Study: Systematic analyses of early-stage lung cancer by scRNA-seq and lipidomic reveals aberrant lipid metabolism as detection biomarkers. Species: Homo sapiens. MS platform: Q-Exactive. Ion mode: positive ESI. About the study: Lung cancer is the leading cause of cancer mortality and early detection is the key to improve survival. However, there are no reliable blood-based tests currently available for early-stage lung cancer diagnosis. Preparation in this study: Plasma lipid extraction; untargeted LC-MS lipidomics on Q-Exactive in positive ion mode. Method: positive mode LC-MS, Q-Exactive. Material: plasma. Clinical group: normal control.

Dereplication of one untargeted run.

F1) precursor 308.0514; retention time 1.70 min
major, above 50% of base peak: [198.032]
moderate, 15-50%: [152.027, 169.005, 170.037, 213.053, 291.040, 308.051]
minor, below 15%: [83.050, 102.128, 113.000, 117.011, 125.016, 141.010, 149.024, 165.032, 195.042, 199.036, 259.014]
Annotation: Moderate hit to Clopidogrel carboxylic acid, O=C(O)C(c1ccccc1Cl)N1CCc2sccc2C1; C15H14ClNO2S as [M+H]+. The formula is firmer than the structure.
Peak assignments: 125.016: C7H6Cl+; 141.010: C7H6ClO+; 152.027: C8H7ClN+; 169.005: C8H6ClO2+; 170.037: C8H9ClNO+; 198.032: C9H9ClNO2+; 308.051: C15H15ClNO2S+ precursor

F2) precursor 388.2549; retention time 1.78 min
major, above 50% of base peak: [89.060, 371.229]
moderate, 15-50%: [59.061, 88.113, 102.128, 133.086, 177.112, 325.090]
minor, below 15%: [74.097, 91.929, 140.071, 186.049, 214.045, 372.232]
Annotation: Composition C16H38NO9+; not identified further.
Peak assignments: 89.060: C4H9O2+; 133.086: C6H13O3+; 177.112: C8H17O4+; 371.229: C16H35O9+ (NH3 lost)

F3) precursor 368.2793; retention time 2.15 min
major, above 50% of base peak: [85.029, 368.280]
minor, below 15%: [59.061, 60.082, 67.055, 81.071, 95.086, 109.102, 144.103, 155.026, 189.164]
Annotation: Lipid: CAR 14:2 (C21H37NO4, [M+H]+).
Peak assignments: 60.082: C3H10N+; 67.055: C5H7+; 81.071: C6H9+; 85.029: C4H5O2+; 95.086: C7H11+; 368.280: C21H38NO4+ precursor

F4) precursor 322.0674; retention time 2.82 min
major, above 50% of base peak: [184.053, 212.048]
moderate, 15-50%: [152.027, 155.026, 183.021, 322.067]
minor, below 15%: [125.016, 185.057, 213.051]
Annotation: Clopidogrel, C16H16ClNO2S, [M+H]+, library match (level 2). SMILES C(=O)(OC)C(c1ccccc1Cl)N1CCc2sccc2C1.
Peak assignments: 125.016: C7H6Cl+ chlorobenzyl; 152.027: C8H7ClN+; 155.026: C8H8ClO+; 183.021: C9H8ClO2+ (*C(C(=O)OC)c1ccccc1Cl); 184.053: C9H11ClNO+; 212.048: C10H11ClNO2+; 322.067: C16H17ClNO2S+ precursor

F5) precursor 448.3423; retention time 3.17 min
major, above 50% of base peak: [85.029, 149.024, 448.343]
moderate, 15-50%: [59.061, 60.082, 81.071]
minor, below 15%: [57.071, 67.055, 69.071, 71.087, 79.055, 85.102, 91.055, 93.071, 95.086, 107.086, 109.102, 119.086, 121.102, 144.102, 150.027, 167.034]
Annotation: Fragments are those of a acylcarnitine. Mass fits CAR 20:4, C27H45NO4, as [M+H]+. The chain is known only by its carbons and double bonds.
Peak assignments: 57.071: C4H9+; 60.082: C3H10N+; 67.055: C5H7+; 69.071: C5H9+; 71.087: C5H11+; 79.055: C6H7+; 81.071: C6H9+; 85.029: C4H5O2+; 85.102: C6H13+; 91.055: C7H7+; 93.071: C7H9+; 95.086: C7H11+; 107.086: C8H11+; 109.102: C8H13+; 119.086: C9H11+; 121.102: C9H13+; 144.102: C7H14NO2+; 149.024: C8H5O3+; 167.034: C8H7O4+; 448.343: C27H46NO4+ precursor

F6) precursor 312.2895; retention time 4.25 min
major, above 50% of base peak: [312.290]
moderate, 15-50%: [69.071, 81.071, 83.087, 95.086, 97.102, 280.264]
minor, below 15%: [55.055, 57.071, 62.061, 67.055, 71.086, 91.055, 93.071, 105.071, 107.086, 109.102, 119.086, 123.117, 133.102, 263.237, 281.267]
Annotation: Composition C19H38NO2+; not identified further.
Peak assignments: 55.055: C4H7+; 57.071: C4H9+; 62.061: C2H8NO+; 67.055: C5H7+; 69.071: C5H9+; 71.086: C5H11+; 81.071: C6H9+; 83.087: C6H11+; 91.055: C7H7+; 93.071: C7H9+; 95.086: C7H11+; 97.102: C7H13+; 105.071: C8H9+; 107.086: C8H11+; 109.102: C8H13+; 119.086: C9H11+; 123.117: C9H15+; 133.102: C10H13+; 263.237: C18H31O+ (CH7NO lost); 280.264: C18H34NO+ (CH4O lost); 312.290: C19H38NO2+ precursor

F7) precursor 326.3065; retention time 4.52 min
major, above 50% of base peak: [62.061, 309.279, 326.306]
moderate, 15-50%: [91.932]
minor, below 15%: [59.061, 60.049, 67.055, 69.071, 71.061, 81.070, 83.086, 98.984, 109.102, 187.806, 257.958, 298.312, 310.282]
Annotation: Lipid: NAE 18:1 (C20H39NO2, [M+H]+).
Peak assignments: 62.061: C2H8NO+; 67.055: C5H7+; 69.071: C5H9+; 81.070: C6H9+; 83.086: C6H11+; 109.102: C8H13+; 298.312: C19H40NO+ (CO lost); 309.279: C20H37O2+ (NH3 lost); 326.306: C20H40NO2+ precursor

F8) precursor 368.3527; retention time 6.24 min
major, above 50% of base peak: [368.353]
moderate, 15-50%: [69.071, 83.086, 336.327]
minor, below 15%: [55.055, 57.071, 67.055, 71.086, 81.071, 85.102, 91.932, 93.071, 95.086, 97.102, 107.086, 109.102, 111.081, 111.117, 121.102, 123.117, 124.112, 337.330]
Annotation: Level 3: related to FA 22:1, with +CH3N (+29.0265 Da). (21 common, 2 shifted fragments) Ion C23H46NO2+, neutral C23H45NO2. The link is tentative.
Peak assignments: 55.055: C4H7+; 57.071: C4H9+; 67.055: C5H7+; 69.071: C5H9+; 71.086: C5H11+; 81.071: C6H9+; 83.086: C6H11+; 85.102: C6H13+; 93.071: C7H9+; 95.086: C7H11+; 97.102: C7H13+; 107.086: C8H11+; 109.102: C8H13+; 111.081: C7H11O+; 111.117: C8H15+; 121.102: C9H13+; 123.117: C9H15+; 124.112: C8H14N+; 368.353: C23H46NO2+ precursor

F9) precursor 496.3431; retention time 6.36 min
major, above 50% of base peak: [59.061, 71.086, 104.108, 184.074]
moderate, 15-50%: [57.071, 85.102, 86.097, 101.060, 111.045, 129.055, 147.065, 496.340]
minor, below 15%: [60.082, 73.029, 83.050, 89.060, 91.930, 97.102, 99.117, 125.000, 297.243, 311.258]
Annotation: Composition C24H51NO7P+; not identified further.
Peak assignments: 57.071: C4H9+; 71.086: C5H11+; 85.102: C6H13+; 86.097: C5H12N+; 99.117: C7H15+; 101.060: C5H9O2+; 104.108: C5H14NO+; 111.045: C6H7O2+; 125.000: C2H6O4P+; 129.055: C6H9O3+; 147.065: C6H11O4+; 311.258: C19H35O3+; 496.340: C24H51NO7P+ precursor

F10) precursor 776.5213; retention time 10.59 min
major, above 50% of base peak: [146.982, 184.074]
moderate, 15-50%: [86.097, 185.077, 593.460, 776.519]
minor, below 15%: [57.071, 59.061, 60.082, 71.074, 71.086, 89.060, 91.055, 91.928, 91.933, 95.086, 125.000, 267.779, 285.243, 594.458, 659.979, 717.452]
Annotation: Composition C42H76NNaO8P+; not identified further.
Peak assignments: 57.071: C4H9+; 86.097: C5H12N+; 95.086: C7H11+; 146.982: C2H5NaO4P+; 717.452: C39H67NaO8P+ (C3H9N lost); 776.519: C42H76NNaO8P+ precursor

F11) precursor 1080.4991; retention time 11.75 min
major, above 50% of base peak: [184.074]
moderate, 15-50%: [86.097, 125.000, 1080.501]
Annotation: No confident match or formula.

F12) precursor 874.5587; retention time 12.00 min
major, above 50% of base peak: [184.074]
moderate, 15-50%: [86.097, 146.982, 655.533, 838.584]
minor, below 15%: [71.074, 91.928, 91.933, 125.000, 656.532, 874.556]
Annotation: Composition C47H82NNaO10P+; not identified further. This ion alone may not settle the call.
Peak assignments: 86.097: C5H12N+; 146.982: C2H5NaO4P+; 874.556: C47H82NNaO10P+ precursor

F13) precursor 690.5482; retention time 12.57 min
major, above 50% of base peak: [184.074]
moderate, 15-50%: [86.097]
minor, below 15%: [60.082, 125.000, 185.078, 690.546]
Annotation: Lipid PC O-30:1 (C38H76NO7P, [M+H]+); chains and positions are not fixed.
Peak assignments: 86.097: C5H12N+; 125.000: C2H6O4P+; 690.546: C38H77NO7P+ precursor

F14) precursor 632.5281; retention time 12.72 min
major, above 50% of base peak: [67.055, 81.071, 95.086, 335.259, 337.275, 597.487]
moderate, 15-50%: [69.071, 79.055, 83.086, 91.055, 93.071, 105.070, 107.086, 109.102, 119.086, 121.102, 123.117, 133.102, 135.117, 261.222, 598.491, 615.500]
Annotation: Composition C39H70NO5+; not identified further.
Peak assignments: 67.055: C5H7+; 69.071: C5H9+; 79.055: C6H7+; 81.071: C6H9+; 83.086: C6H11+; 91.055: C7H7+; 93.071: C7H9+; 95.086: C7H11+; 105.070: C8H9+; 107.086: C8H11+; 109.102: C8H13+; 119.086: C9H11+; 121.102: C9H13+; 123.117: C9H15+; 133.102: C10H13+; 135.117: C10H15+; 261.222: C18H29O+; 335.259: C21H35O3+; 337.275: C21H37O3+; 597.487: C39H65O4+ (H2O + NH3 lost); 615.500: C39H67O5+ (NH3 lost)

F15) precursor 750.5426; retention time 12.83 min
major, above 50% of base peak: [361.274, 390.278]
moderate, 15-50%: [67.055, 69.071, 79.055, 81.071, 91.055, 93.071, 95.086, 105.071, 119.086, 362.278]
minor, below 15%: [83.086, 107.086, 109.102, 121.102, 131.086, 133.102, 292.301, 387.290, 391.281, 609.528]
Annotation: Lipid PE O-38:6 (C43H76NO7P, [M+H]+); chains and positions are not fixed.
Peak assignments: 67.055: C5H7+; 69.071: C5H9+; 79.055: C6H7+; 81.071: C6H9+; 83.086: C6H11+; 91.055: C7H7+; 93.071: C7H9+; 95.086: C7H11+; 105.071: C8H9+; 107.086: C8H11+; 109.102: C8H13+; 119.086: C9H11+; 121.102: C9H13+; 131.086: C10H11+; 133.102: C10H13+; 292.301: C20H38N+; 361.274: C23H37O3+; 387.290: C25H39O3+; 390.278: C20H41NO4P+; 609.528: C41H69O3+

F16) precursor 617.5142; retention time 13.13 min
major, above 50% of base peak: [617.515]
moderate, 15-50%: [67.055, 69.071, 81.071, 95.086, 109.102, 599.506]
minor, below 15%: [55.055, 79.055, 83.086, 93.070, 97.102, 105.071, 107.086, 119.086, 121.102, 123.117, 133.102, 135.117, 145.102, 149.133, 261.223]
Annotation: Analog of DG 36:6; mass difference +4.0313, +H4. (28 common, 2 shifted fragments) So [M+H]+ of C39H68O5. Probably four more hydrogens; the site is not known. The link is tentative.
Peak assignments: 55.055: C4H7+; 67.055: C5H7+; 69.071: C5H9+; 79.055: C6H7+; 81.071: C6H9+; 83.086: C6H11+; 93.070: C7H9+; 95.086: C7H11+; 97.102: C7H13+; 105.071: C8H9+; 107.086: C8H11+; 109.102: C8H13+; 119.086: C9H11+; 121.102: C9H13+; 123.117: C9H15+; 133.102: C10H13+; 135.117: C10H15+; 145.102: C11H13+; 149.133: C11H17+; 261.223: C18H29O+; 617.515: C39H69O5+ precursor

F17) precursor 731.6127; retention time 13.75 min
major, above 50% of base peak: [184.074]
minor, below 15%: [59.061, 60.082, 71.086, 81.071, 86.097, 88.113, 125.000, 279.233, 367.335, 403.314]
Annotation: Composition C41H84N2O6P+; not identified further.
Peak assignments: 86.097: C5H12N+; 279.233: C18H31O2+; 403.314: C21H44N2O3P+

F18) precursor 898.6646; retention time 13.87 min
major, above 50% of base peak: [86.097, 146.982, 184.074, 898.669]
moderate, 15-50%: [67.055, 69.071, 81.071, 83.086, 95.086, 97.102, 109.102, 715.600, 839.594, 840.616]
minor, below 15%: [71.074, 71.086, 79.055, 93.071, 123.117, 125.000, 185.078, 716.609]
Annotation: Composition C52H94NNaO7P+; not identified further. This ion alone may not settle the call.
Peak assignments: 67.055: C5H7+; 69.071: C5H9+; 79.055: C6H7+; 81.071: C6H9+; 83.086: C6H11+; 86.097: C5H12N+; 93.071: C7H9+; 95.086: C7H11+; 97.102: C7H13+; 109.102: C8H13+; 123.117: C9H15+; 146.982: C2H5NaO4P+; 839.594: C49H85NaO7P+ (C3H9N lost); 898.669: C52H94NNaO7P+ precursor

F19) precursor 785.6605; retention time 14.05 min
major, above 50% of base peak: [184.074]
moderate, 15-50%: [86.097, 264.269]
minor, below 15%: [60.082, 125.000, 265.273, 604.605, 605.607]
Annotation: Lipid SM 40:2;O2 (C45H89N2O6P, [M+H]+); chains and positions are not fixed.
Peak assignments: 86.097: C5H12N+; 264.269: C18H34N+

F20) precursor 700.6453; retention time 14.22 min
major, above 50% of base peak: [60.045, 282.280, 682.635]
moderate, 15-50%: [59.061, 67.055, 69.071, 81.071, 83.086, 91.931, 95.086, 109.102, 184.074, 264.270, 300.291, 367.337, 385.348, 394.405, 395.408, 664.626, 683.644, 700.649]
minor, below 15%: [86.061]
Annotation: Best formula C42H85NO6 as [M+H]+; not identified further.
Peak assignments: 60.045: C2H6NO+; 67.055: C5H7+; 69.071: C5H9+; 81.071: C6H9+; 83.086: C6H11+; 86.061: C4H8NO+; 95.086: C7H11+; 109.102: C8H13+; 264.270: C18H34N+; 282.280: C18H36NO+; 300.291: C18H38NO2+; 367.337: C27H43+; 385.348: C27H45O+; 394.405: C26H52NO+; 664.626: C42H82NO4+ (2 H2O lost); 682.635: C42H84NO5+ (H2O lost); 700.649: C42H86NO6+ precursor

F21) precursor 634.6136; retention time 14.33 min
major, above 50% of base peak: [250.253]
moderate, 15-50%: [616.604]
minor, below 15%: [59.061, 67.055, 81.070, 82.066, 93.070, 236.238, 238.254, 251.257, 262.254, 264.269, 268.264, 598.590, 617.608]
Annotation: Likely formula C41H79NO3 ([M+H]+, ion C41H80NO3+).
Peak assignments: 67.055: C5H7+; 81.070: C6H9+; 82.066: C5H8N+; 93.070: C7H9+; 238.254: C16H32N+; 250.253: C17H32N+; 262.254: C18H32N+; 264.269: C18H34N+; 268.264: C17H34NO+; 616.604: C41H78NO2+ (H2O lost)

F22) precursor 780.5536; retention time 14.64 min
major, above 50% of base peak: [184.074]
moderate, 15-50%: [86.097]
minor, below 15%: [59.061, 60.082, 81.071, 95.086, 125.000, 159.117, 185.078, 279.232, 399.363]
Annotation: Composition C42H80NNaO8P+; not identified further. Likely class: Glycerophospholipids. This ion alone may not settle the call.
Peak assignments: 86.097: C5H12N+

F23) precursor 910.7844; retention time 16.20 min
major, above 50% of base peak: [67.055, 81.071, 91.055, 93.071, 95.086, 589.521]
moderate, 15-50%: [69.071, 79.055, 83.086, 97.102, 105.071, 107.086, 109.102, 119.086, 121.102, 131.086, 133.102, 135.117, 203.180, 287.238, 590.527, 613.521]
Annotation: Likely formula C58H100O6 ([M+NH4]+, ion C58H104NO6+).
Peak assignments: 67.055: C5H7+; 69.071: C5H9+; 79.055: C6H7+; 81.071: C6H9+; 83.086: C6H11+; 91.055: C7H7+; 93.071: C7H9+; 95.086: C7H11+; 97.102: C7H13+; 105.071: C8H9+; 107.086: C8H11+; 109.102: C8H13+; 119.086: C9H11+; 121.102: C9H13+; 131.086: C10H11+; 133.102: C10H13+; 135.117: C10H15+; 203.180: C15H23+; 287.238: C20H31O+; 589.521: C38H69O4+; 613.521: C40H69O4+

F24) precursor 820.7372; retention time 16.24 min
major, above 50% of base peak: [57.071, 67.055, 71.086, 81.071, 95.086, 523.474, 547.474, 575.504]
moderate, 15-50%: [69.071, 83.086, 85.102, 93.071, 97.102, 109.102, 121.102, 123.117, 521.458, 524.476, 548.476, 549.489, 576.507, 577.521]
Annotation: Composition C51H98NO6+; not identified further.
Peak assignments: 57.071: C4H9+; 67.055: C5H7+; 69.071: C5H9+; 71.086: C5H11+; 81.071: C6H9+; 83.086: C6H11+; 85.102: C6H13+; 93.071: C7H9+; 95.086: C7H11+; 97.102: C7H13+; 109.102: C8H13+; 121.102: C9H13+; 123.117: C9H15+; 521.458: C33H61O4+; 523.474: C33H63O4+; 547.474: C35H63O4+; 549.489: C35H65O4+; 575.504: C37H67O4+; 577.521: C37H69O4+

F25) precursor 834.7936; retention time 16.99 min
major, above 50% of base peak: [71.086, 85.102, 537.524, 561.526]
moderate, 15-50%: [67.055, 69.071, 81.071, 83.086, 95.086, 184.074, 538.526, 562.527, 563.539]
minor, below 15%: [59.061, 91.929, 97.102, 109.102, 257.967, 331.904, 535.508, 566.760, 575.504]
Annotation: Composition C53H104NO5+; not identified further.
Peak assignments: 67.055: C5H7+; 69.071: C5H9+; 71.086: C5H11+; 81.071: C6H9+; 83.086: C6H11+; 85.102: C6H13+; 95.086: C7H11+; 97.102: C7H13+; 109.102: C8H13+; 535.508: C35H67O3+; 537.524: C35H69O3+; 561.526: C37H69O3+; 563.539: C37H71O3+

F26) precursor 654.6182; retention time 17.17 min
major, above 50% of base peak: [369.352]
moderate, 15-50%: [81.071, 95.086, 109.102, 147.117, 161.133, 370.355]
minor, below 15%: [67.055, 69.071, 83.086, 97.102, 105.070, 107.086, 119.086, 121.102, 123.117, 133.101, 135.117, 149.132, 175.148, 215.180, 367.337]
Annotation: Level 3: CE 17:1 | C44H76O2 | [M+NH4]+.
Peak assignments: 67.055: C5H7+; 69.071: C5H9+; 81.071: C6H9+; 83.086: C6H11+; 95.086: C7H11+; 97.102: C7H13+; 105.070: C8H9+; 107.086: C8H11+; 109.102: C8H13+; 119.086: C9H11+; 121.102: C9H13+; 123.117: C9H15+; 133.101: C10H13+; 135.117: C10H15+; 147.117: C11H15+; 149.132: C11H17+; 161.133: C12H17+; 175.148: C13H19+; 215.180: C16H23+; 367.337: C27H43+; 369.352: C27H45+

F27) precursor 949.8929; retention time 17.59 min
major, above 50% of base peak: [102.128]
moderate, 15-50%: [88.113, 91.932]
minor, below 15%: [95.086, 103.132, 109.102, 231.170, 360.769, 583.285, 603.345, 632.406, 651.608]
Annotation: Composition C59H117N2O6+; not identified further. This ion alone may not settle the call.
Peak assignments: 88.113: C5H14N+; 95.086: C7H11+; 102.128: C6H16N+; 109.102: C8H13+; 231.170: C11H23N2O3+; 651.608: C40H79N2O4+
